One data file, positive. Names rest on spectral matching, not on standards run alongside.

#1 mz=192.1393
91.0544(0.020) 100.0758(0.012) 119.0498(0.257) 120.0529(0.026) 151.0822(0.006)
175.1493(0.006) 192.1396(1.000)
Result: Ion formula C12H18NO+; adduct and structure open. Class: Benzene and substituted derivatives. Retention 270 s.
Annotated peaks: 91.0544 = C7H7+; 100.0758 = C5H10NO+; 119.0498 = C8H7O+; 192.1396 = C12H18NO+ (precursor)

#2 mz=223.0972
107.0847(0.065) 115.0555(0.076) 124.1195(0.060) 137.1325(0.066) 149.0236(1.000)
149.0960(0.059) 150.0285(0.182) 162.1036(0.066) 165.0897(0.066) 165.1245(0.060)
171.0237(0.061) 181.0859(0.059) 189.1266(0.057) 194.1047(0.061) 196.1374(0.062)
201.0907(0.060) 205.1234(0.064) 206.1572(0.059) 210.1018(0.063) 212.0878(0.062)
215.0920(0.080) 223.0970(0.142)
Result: Ion C12H15O4+, likely [M+H]+ of C12H14O4; structure open. Retention 272 s.
Annotated peaks: 107.0847 = C8H11+; 149.0236 = C8H5O3+; 149.0960 = C10H13O+; 181.0859 = C10H13O3+; 223.0970 = C12H15O4+ (precursor)
Structure candidates for C12H14O4 [M+H]+, most likely first: Monobutyl phthalate, CCCCOC(=O)c1ccccc1C(=O)O: 0.24; Diethyl phthalate, CCOC(=O)c1ccccc1C(=O)OCC: 0.06; not listed: 0.70

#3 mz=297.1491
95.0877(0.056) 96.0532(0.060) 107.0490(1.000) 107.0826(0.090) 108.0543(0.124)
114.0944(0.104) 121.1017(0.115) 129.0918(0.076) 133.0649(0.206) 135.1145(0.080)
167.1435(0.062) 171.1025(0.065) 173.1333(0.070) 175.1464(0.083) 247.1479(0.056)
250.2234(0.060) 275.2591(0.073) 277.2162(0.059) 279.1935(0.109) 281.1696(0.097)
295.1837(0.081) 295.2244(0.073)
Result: Ion formula C19H21O3+; adduct and structure open. Retention 282 s.
Annotated peaks: 107.0490 = C7H7O+; 121.1017 = C9H13+; 129.0918 = C7H13O2+; 133.0649 = C9H9O+; 171.1025 = C9H15O3+; 173.1333 = C13H17+

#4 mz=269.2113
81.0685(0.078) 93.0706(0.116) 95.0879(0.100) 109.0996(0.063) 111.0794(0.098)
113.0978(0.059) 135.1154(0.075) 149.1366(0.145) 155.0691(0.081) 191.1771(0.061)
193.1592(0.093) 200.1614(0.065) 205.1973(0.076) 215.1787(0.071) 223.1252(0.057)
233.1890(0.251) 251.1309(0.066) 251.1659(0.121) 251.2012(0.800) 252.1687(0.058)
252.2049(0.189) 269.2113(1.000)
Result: Ion formula C16H29O3+; adduct and structure open. Retention 290 s.
Annotated peaks: 93.0706 = C7H9+; 111.0794 = C7H11O+; 193.1592 = C13H21O+; 215.1787 = C16H23+; 233.1890 = C16H25O+; 251.2012 = C16H27O2+; 269.2113 = C16H29O3+ (precursor)
Structure candidates for C16H28O3 [M+H]+, most likely first: 2-heptyl-6-hydroxy-2,3,6,7,8,9-hexahydrooxecin-10-one, CCCCCCCC1CC=CC(O)CCCC(=O)O1: 0.15; not listed: 0.85

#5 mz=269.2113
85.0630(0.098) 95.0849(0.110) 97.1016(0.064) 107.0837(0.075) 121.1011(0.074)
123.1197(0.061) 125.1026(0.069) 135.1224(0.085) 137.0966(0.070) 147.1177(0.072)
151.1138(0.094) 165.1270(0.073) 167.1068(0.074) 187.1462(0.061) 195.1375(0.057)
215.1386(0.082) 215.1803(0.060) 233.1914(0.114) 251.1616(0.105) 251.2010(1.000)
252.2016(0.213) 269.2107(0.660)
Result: Ion formula C16H29O3+; adduct and structure open. Retention 293 s.
Annotated peaks: 95.0849 = C7H11+; 97.1016 = C7H13+; 121.1011 = C9H13+; 137.0966 = C9H13O+; 147.1177 = C11H15+; 165.1270 = C11H17O+; 167.1068 = C10H15O2+; 195.1375 = C12H19O2+; 215.1803 = C16H23+; 233.1914 = C16H25O+; 251.2010 = C16H27O2+; 269.2107 = C16H29O3+ (precursor)
Structure candidates for C16H28O3 [M+H]+, most likely first: NP45, CC1(C)CCCC2(C)C1CCC(C)(O)C2CC(=O)O: 0.29; not listed: 0.71

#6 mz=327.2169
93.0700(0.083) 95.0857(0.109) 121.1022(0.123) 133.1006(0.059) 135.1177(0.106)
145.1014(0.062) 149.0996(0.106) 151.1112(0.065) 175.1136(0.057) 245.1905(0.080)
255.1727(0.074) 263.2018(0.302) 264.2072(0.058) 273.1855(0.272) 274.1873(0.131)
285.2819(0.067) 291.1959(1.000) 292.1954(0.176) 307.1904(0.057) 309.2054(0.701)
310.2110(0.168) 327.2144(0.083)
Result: Ion formula C18H31O5+; adduct and structure open. Retention 302 s.
Annotated peaks: 93.0700 = C7H9+; 95.0857 = C7H11+; 121.1022 = C9H13+; 133.1006 = C10H13+; 135.1177 = C10H15+; 145.1014 = C11H13+; 151.1112 = C10H15O+; 245.1905 = C17H25O+; 255.1727 = C18H23O+; 263.2018 = C17H27O2+; 273.1855 = C18H25O2+; 291.1959 = C18H27O3+; 309.2054 = C18H29O4+; 327.2144 = C18H31O5+ (precursor)

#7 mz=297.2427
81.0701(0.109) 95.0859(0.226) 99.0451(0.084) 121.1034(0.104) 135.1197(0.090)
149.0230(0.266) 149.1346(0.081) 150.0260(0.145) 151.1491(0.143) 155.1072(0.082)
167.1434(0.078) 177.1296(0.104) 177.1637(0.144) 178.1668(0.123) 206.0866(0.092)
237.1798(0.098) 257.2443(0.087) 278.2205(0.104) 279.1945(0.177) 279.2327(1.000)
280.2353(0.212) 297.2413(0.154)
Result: Ion formula C18H33O3+; adduct and structure open. Retention 307 s.
Annotated peaks: 81.0701 = C6H9+; 95.0859 = C7H11+; 99.0451 = C5H7O2+; 151.1491 = C11H19+; 155.1072 = C9H15O2+; 167.1434 = C11H19O+; 177.1637 = C13H21+; 279.2327 = C18H31O2+; 297.2413 = C18H33O3+ (precursor)

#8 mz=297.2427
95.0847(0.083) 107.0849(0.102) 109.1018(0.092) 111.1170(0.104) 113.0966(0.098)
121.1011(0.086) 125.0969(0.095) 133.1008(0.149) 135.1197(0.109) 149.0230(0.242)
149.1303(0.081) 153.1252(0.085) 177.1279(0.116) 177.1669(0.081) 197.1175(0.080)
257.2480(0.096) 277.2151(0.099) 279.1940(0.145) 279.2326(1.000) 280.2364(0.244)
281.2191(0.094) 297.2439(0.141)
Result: Ion formula C18H33O3+; adduct and structure open. Retention 308 s.
Annotated peaks: 95.0847 = C7H11+; 107.0849 = C8H11+; 109.1018 = C8H13+; 111.1170 = C8H15+; 113.0966 = C7H13O+; 121.1011 = C9H13+; 125.0969 = C8H13O+; 133.1008 = C10H13+; 197.1175 = C11H17O3+; 279.2326 = C18H31O2+; 297.2439 = C18H33O3+ (precursor)

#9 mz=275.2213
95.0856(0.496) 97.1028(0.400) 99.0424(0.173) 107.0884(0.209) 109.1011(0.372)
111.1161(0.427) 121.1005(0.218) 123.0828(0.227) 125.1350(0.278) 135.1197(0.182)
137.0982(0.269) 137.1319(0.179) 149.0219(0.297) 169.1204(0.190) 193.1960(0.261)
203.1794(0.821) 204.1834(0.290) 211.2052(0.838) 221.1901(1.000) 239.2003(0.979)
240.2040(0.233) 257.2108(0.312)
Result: Ion formula C15H31O4+; adduct and structure open. Retention 308 s.
Annotated peaks: 95.0856 = C7H11+; 109.1011 = C8H13+; 111.1161 = C8H15+; 121.1005 = C9H13+; 137.1319 = C10H17+; 193.1960 = C14H25+; 203.1794 = C15H23+; 211.2052 = C14H27O+; 221.1901 = C15H25O+; 239.2003 = C15H27O2+; 257.2108 = C15H29O3+

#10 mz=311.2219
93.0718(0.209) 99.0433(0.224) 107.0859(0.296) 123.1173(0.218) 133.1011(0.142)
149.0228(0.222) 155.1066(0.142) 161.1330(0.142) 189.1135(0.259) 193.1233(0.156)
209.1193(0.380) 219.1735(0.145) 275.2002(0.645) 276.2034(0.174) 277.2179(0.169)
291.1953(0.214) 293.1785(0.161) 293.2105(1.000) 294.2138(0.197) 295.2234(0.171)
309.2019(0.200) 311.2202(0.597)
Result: Ion formula C18H31O4+; adduct and structure open. Retention 309 s.
Annotated peaks: 99.0433 = C5H7O2+; 107.0859 = C8H11+; 123.1173 = C9H15+; 133.1011 = C10H13+; 155.1066 = C9H15O2+; 161.1330 = C12H17+; 193.1233 = C12H17O2+; 219.1735 = C15H23O+; 275.2002 = C18H27O2+; 293.2105 = C18H29O3+; 311.2202 = C18H31O4+ (precursor)

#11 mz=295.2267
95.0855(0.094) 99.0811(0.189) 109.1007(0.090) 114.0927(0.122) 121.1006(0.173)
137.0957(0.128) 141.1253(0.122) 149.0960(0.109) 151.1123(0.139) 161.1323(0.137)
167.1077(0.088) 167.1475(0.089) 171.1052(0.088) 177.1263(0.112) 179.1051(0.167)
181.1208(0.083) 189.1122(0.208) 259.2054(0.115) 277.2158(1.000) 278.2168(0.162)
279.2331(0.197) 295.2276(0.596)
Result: Ion formula C18H31O3+; adduct and structure open. Retention 316 s.
Annotated peaks: 95.0855 = C7H11+; 99.0811 = C6H11O+; 109.1007 = C8H13+; 121.1006 = C9H13+; 137.0957 = C9H13O+; 149.0960 = C10H13O+; 151.1123 = C10H15O+; 161.1323 = C12H17+; 167.1077 = C10H15O2+; 177.1263 = C12H17O+; 259.2054 = C18H27O+; 277.2158 = C18H29O2+; 295.2276 = C18H31O3+ (precursor)

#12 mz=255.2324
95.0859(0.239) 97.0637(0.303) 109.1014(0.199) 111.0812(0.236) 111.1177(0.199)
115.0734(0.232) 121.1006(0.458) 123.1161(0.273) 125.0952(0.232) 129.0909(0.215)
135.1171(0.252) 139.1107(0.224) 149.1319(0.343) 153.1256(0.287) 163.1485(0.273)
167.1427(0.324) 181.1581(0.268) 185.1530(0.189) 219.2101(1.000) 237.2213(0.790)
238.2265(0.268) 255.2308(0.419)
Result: Ion formula C16H31O2+; adduct and structure open. Retention 359 s.
Annotated peaks: 95.0859 = C7H11+; 97.0637 = C6H9O+; 109.1014 = C8H13+; 111.0812 = C7H11O+; 111.1177 = C8H15+; 121.1006 = C9H13+; 123.1161 = C9H15+; 125.0952 = C8H13O+; 129.0909 = C7H13O2+; 135.1171 = C10H15+; 139.1107 = C9H15O+; 167.1427 = C11H19O+; 181.1581 = C12H21O+; 185.1530 = C11H21O2+; 219.2101 = C16H27+; 237.2213 = C16H29O+; 255.2308 = C16H31O2+ (precursor)

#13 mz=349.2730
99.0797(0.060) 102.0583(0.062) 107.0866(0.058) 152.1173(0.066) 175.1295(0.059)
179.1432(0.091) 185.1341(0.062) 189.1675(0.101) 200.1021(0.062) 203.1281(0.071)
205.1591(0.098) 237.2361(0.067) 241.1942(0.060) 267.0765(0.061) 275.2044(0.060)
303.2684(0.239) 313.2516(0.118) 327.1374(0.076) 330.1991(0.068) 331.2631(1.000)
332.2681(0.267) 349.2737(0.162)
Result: Ion formula C22H37O3+; adduct and structure open. Retention 360 s.
Annotated peaks: 99.0797 = C6H11O+; 107.0866 = C8H11+; 179.1432 = C12H19O+; 205.1591 = C14H21O+; 303.2684 = C21H35O+; 313.2516 = C22H33O+; 331.2631 = C22H35O2+; 349.2737 = C22H37O3+ (precursor)

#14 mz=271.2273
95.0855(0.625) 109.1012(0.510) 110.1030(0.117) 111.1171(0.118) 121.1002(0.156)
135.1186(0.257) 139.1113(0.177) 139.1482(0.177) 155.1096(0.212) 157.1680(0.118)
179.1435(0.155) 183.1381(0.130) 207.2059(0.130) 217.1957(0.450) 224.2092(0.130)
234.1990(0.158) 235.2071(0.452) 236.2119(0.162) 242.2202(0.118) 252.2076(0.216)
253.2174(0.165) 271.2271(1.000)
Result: Ion formula C16H31O3+; adduct and structure open. Retention 365 s.
Annotated peaks: 95.0855 = C7H11+; 109.1012 = C8H13+; 111.1171 = C8H15+; 121.1002 = C9H13+; 139.1113 = C9H15O+; 139.1482 = C10H19+; 183.1381 = C11H19O2+; 217.1957 = C16H25+; 234.1990 = C16H26O+•; 235.2071 = C16H27O+; 253.2174 = C16H29O2+; 271.2271 = C16H31O3+ (precursor)

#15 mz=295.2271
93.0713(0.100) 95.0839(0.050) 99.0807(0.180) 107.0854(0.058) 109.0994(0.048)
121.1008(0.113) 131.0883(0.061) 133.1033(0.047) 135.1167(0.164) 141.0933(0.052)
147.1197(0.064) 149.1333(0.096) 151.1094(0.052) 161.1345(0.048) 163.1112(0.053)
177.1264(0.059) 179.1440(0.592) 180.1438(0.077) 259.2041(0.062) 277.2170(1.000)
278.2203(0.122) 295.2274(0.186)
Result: C18H30O3, [M+H]+: FA 18:3;O or an isomer (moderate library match). Only the carbons, unsaturation and extra oxygens of the chain are known. Compound class: fatty acid. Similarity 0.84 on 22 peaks. Retention 379 s.
Annotated peaks: 99.0807 = C6H11O+; 107.0854 = C8H11+; 121.1008 = C9H13+; 135.1167 = C10H15+; 149.1333 = C11H17+; 163.1112 = C11H15O+; 177.1264 = C12H17O+; 179.1440 = C12H19O+; 259.2041 = C18H27O+; 277.2170 = C18H29O2+; 295.2274 = C18H31O3+ (precursor)

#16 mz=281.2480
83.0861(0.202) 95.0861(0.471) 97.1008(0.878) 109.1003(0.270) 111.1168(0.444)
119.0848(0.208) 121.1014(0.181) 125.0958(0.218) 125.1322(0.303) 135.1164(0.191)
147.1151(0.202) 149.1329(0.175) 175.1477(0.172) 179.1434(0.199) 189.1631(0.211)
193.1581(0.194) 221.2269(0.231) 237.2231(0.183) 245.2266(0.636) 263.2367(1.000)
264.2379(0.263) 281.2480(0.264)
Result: Ion C18H33O2+, likely [M+H]+ of C18H32O2; structure open. Class: Fatty Acyls. Retention 382 s.
Annotated peaks: 83.0861 = C6H11+; 95.0861 = C7H11+; 97.1008 = C7H13+; 109.1003 = C8H13+; 111.1168 = C8H15+; 119.0848 = C9H11+; 121.1014 = C9H13+; 125.0958 = C8H13O+; 125.1322 = C9H17+; 135.1164 = C10H15+; 149.1329 = C11H17+; 179.1434 = C12H19O+; 193.1581 = C13H21O+; 221.2269 = C16H29+; 245.2266 = C18H29+; 263.2367 = C18H31O+; 281.2480 = C18H33O2+ (precursor)

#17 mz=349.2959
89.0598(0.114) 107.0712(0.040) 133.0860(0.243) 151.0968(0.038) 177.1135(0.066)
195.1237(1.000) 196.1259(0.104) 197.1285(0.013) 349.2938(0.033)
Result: Ion C19H41O5+, likely [M+H]+ of C19H40O5; structure open. Class: Organooxygen compounds. Retention 388 s.
Annotated peaks: 195.1237 = C8H19O5+; 349.2938 = C19H41O5+ (precursor)
Structure candidates for C19H40O5 [M+H]+, most likely first: 2-[2-[2-(2-undecoxyethoxy)ethoxy]ethoxy]ethanol, CCCCCCCCCCCOCCOCCOCCOCCO: 0.07; 2-[2-[2-(2-undecan-2-yloxyethoxy)ethoxy]ethoxy]ethanol, CCCCCCCCCC(C)OCCOCCOCCOCCO: 0.06; not listed: 0.87

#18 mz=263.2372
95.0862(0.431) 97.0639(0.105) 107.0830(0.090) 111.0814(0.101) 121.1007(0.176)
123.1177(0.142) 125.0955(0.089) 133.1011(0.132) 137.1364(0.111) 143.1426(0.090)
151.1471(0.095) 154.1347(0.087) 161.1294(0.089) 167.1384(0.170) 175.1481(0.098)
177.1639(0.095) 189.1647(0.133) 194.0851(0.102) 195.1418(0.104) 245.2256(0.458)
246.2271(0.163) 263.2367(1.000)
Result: Ion formula C18H31O+; adduct and structure open. Retention 392 s.
Annotated peaks: 95.0862 = C7H11+; 97.0639 = C6H9O+; 111.0814 = C7H11O+; 121.1007 = C9H13+; 123.1177 = C9H15+; 125.0955 = C8H13O+; 133.1011 = C10H13+; 143.1426 = C9H19O+; 151.1471 = C11H19+; 175.1481 = C13H19+; 177.1639 = C13H21+; 189.1647 = C14H21+; 245.2256 = C18H29+; 263.2367 = C18H31O+ (precursor)

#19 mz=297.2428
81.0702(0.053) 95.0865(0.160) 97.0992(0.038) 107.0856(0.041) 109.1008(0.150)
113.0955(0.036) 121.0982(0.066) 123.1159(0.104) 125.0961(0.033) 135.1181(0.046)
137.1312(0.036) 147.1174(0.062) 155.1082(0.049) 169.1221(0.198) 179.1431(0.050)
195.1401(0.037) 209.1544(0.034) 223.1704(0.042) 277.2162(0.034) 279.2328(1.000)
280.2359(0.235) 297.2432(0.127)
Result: Ion formula C18H33O3+; adduct and structure open. Retention 395 s.
Annotated peaks: 81.0702 = C6H9+; 95.0865 = C7H11+; 107.0856 = C8H11+; 109.1008 = C8H13+; 123.1159 = C9H15+; 147.1174 = C11H15+; 169.1221 = C10H17O2+; 179.1431 = C12H19O+; 223.1704 = C14H23O2+; 279.2328 = C18H31O2+; 297.2432 = C18H33O3+ (precursor)

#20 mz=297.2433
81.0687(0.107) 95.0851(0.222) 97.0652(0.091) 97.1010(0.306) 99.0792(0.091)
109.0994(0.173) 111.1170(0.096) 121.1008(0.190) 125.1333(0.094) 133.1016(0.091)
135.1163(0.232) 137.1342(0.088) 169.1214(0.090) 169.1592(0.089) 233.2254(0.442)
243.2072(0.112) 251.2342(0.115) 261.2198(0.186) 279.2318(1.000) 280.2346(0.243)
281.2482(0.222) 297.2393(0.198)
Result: Ion formula C18H33O3+; adduct and structure open. Retention 409 s.
Annotated peaks: 95.0851 = C7H11+; 97.0652 = C6H9O+; 97.1010 = C7H13+; 111.1170 = C8H15+; 121.1008 = C9H13+; 125.1333 = C9H17+; 133.1016 = C10H13+; 135.1163 = C10H15+; 169.1214 = C10H17O2+; 169.1592 = C11H21O+; 233.2254 = C17H29+; 261.2198 = C18H29O+; 279.2318 = C18H31O2+; 297.2393 = C18H33O3+ (precursor)

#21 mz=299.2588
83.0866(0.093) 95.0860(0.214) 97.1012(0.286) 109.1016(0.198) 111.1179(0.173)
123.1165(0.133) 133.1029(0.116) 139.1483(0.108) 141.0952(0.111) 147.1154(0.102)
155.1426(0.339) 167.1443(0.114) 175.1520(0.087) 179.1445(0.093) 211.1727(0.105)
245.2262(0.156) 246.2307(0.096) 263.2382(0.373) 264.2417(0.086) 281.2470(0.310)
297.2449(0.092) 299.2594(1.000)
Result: Ion formula C18H35O3+; adduct and structure open. Retention 419 s.
Annotated peaks: 83.0866 = C6H11+; 95.0860 = C7H11+; 97.1012 = C7H13+; 109.1016 = C8H13+; 111.1179 = C8H15+; 123.1165 = C9H15+; 139.1483 = C10H19+; 155.1426 = C10H19O+; 245.2262 = C18H29+; 263.2382 = C18H31O+; 281.2470 = C18H33O2+; 299.2594 = C18H35O3+ (precursor)

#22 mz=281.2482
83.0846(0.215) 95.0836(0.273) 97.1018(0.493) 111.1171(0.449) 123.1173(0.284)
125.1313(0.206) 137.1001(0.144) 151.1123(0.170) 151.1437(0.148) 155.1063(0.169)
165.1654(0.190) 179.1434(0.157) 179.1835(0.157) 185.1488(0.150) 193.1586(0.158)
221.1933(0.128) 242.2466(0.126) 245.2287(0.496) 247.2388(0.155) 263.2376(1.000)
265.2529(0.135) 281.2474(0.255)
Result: Ion formula C18H33O2+; adduct and structure open. Class: Fatty Acyls. Retention 421 s.
Annotated peaks: 83.0846 = C6H11+; 97.1018 = C7H13+; 111.1171 = C8H15+; 123.1173 = C9H15+; 151.1123 = C10H15O+; 155.1063 = C9H15O2+; 179.1434 = C12H19O+; 193.1586 = C13H21O+; 263.2376 = C18H31O+; 281.2474 = C18H33O2+ (precursor)

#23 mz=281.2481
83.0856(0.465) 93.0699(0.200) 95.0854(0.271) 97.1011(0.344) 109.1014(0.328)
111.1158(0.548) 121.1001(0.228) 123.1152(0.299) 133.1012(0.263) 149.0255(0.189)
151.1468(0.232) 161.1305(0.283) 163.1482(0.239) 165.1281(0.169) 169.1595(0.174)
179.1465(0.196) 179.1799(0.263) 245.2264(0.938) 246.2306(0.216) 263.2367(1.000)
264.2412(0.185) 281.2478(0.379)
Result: Ion formula C18H33O2+; adduct and structure open. Class: Fatty Acyls. Retention 422 s.
Annotated peaks: 83.0856 = C6H11+; 93.0699 = C7H9+; 95.0854 = C7H11+; 97.1011 = C7H13+; 109.1014 = C8H13+; 133.1012 = C10H13+; 163.1482 = C12H19+; 165.1281 = C11H17O+; 169.1595 = C11H21O+; 179.1799 = C13H23+; 245.2264 = C18H29+; 263.2367 = C18H31O+; 281.2478 = C18H33O2+ (precursor)

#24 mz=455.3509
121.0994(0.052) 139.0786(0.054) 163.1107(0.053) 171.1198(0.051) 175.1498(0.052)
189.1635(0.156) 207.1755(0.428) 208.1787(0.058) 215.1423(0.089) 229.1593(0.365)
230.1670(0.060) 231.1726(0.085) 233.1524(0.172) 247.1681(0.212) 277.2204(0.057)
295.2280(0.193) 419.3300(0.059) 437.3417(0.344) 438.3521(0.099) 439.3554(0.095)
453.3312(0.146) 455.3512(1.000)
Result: Ion formula probably C30H47O3+. Retention 429 s.
Annotated peaks: 163.1107 = C11H15O+; 189.1635 = C14H21+; 207.1755 = C14H23O+; 215.1423 = C15H19O+; 229.1593 = C16H21O+; 230.1670 = C16H22O+•; 233.1524 = C15H21O2+; 247.1681 = C16H23O2+; 295.2280 = C18H31O3+; 419.3300 = C30H43O+; 437.3417 = C30H45O2+; 438.3521 = C30H46O2+•; 455.3512 = C30H47O3+ (precursor)

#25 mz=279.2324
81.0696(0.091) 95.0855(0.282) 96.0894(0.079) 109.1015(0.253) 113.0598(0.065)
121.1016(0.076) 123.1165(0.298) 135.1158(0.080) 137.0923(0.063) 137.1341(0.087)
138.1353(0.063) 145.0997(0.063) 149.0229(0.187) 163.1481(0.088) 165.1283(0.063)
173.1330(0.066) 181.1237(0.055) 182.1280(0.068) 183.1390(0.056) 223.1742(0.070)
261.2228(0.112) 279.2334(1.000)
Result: Ion formula C18H31O2+; adduct and structure open. Retention 433 s.
Annotated peaks: 81.0696 = C6H9+; 95.0855 = C7H11+; 109.1015 = C8H13+; 113.0598 = C6H9O2+; 121.1016 = C9H13+; 123.1165 = C9H15+; 135.1158 = C10H15+; 163.1481 = C12H19+; 165.1283 = C11H17O+; 183.1390 = C11H19O2+; 261.2228 = C18H29O+; 279.2334 = C18H31O2+ (precursor)

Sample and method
Listed for the study as a whole: Homo sapiens, environmental samples
Instrument: maXis
Preparation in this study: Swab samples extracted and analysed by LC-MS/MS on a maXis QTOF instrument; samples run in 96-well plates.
Material: house floor surface
Dataset: Amazon skin and environmental samples
